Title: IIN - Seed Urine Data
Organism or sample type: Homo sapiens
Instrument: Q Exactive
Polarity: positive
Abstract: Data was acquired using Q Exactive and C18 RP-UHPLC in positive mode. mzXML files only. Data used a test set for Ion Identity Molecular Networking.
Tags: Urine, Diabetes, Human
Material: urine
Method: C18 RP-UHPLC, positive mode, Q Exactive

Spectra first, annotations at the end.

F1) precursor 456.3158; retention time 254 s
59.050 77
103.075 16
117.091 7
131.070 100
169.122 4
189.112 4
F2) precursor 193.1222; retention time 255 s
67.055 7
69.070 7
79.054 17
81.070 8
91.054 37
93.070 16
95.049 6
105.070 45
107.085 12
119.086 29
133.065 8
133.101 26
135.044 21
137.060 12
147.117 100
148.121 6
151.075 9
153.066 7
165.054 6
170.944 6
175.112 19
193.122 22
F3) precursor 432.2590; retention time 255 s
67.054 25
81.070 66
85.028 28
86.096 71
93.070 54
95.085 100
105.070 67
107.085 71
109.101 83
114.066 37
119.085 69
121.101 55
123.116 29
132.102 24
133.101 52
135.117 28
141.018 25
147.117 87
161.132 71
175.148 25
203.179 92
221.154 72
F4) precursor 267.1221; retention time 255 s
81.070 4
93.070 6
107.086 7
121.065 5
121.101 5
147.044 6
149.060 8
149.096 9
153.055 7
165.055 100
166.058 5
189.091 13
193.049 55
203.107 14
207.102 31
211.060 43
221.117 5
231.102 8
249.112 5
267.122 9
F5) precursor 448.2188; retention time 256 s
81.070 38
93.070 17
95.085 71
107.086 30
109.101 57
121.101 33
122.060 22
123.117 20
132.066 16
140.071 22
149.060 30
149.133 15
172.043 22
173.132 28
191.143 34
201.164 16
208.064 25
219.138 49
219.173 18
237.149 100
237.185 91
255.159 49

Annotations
F1 (456.3158): Ion C21H46NO9+, likely [M+NH4]+ of C21H42O9; structure open. Likely class: Organooxygen compounds.
Ranked candidates for C21H42O9 [M+NH4]+: CC(O)COC(C)COC(C)COC(C)COC(C)COC(C)COC(C)C(=O)O (in silico): 0.15; CC(O)COC(C)COC(C)COC(C)COC(C)COC(C)COCCC(=O)O: 0.05; none of these: 0.80
Peak formulas, by exact mass: 189.112 C9H17O4+; 169.122 C10H17O2+; 131.070 C6H11O3+; 117.091 C6H13O2+; 103.075 C5H11O2+; 59.050 C3H7O+
F2 (193.1222): Ion formula C12H17O2+; adduct and structure open.
Peak formulas, by exact mass: 193.122 C12H17O2+ precursor; 175.112 C12H15O+ (H2O lost); 151.075 C9H11O2+ (C3H6 lost); 147.117 C11H15+ (CH2O2 lost); 137.060 C8H9O2+ (C4H8 lost); 135.044 C8H7O2+ (C4H10 lost); 133.101 C10H13+ (C2H4O2 lost); 133.065 C9H9O+ (C3H8O lost); 119.086 C9H11+ (C3H6O2 lost); 107.085 C8H11+ (C4H6O2 lost); 105.070 C8H9+ (C4H8O2 lost); 95.049 C6H7O+ (C6H10O lost); 93.070 C7H9+; 91.054 C7H7+; 81.070 C6H9+; 79.054 C6H7+; 69.070 C5H9+; 67.055 C5H7+
F3 (432.2590): Ion formula C21H38NO8+; adduct and structure open.
Peak formulas, by exact mass: 221.154 C14H21O2+; 203.179 C15H23+; 175.148 C13H19+; 161.132 C12H17+; 147.117 C11H15+; 141.018 C6H5O4+; 135.117 C10H15+; 133.101 C10H13+; 123.116 C9H15+; 121.101 C9H13+; 119.085 C9H11+; 109.101 C8H13+; 107.085 C8H11+; 105.070 C8H9+; 95.085 C7H11+; 93.070 C7H9+; 85.028 C4H5O2+; 81.070 C6H9+; 67.054 C5H7+
F4 (267.1221): Ion formula C14H19O5+; adduct and structure open.
Peak formulas, by exact mass: 267.122 C14H19O5+ precursor; 249.112 C14H17O4+ (H2O lost); 231.102 C14H15O3+ (2 H2O lost); 221.117 C13H17O3+ (CH2O2 lost); 211.060 C10H11O5+ (C4H8 lost); 207.102 C12H15O3+ (C2H4O2 lost); 203.107 C13H15O2+ (CH2O2 + H2O lost); 193.049 C10H9O4+ (C4H10O lost); 189.091 C12H13O2+ (C2H6O3 lost); 165.055 C9H9O3+; 153.055 C8H9O3+; 149.096 C10H13O+; 149.060 C9H9O2+; 147.044 C9H7O2+; 121.101 C9H13+; 121.065 C8H9O+; 107.086 C8H11+; 93.070 C7H9+; 81.070 C6H9+
F5 (448.2188): Ion formula C20H34NO10+; adduct and structure open.
Peak formulas, by exact mass: 255.159 C14H23O4+; 237.185 C15H25O2+; 237.149 C14H21O3+; 219.138 C14H19O2+; 201.164 C15H21+; 191.143 C13H19O+; 173.132 C13H17+; 149.133 C11H17+; 149.060 C9H9O2+; 123.117 C9H15+; 121.101 C9H13+; 109.101 C8H13+; 107.086 C8H11+; 95.085 C7H11+; 93.070 C7H9+; 81.070 C6H9+
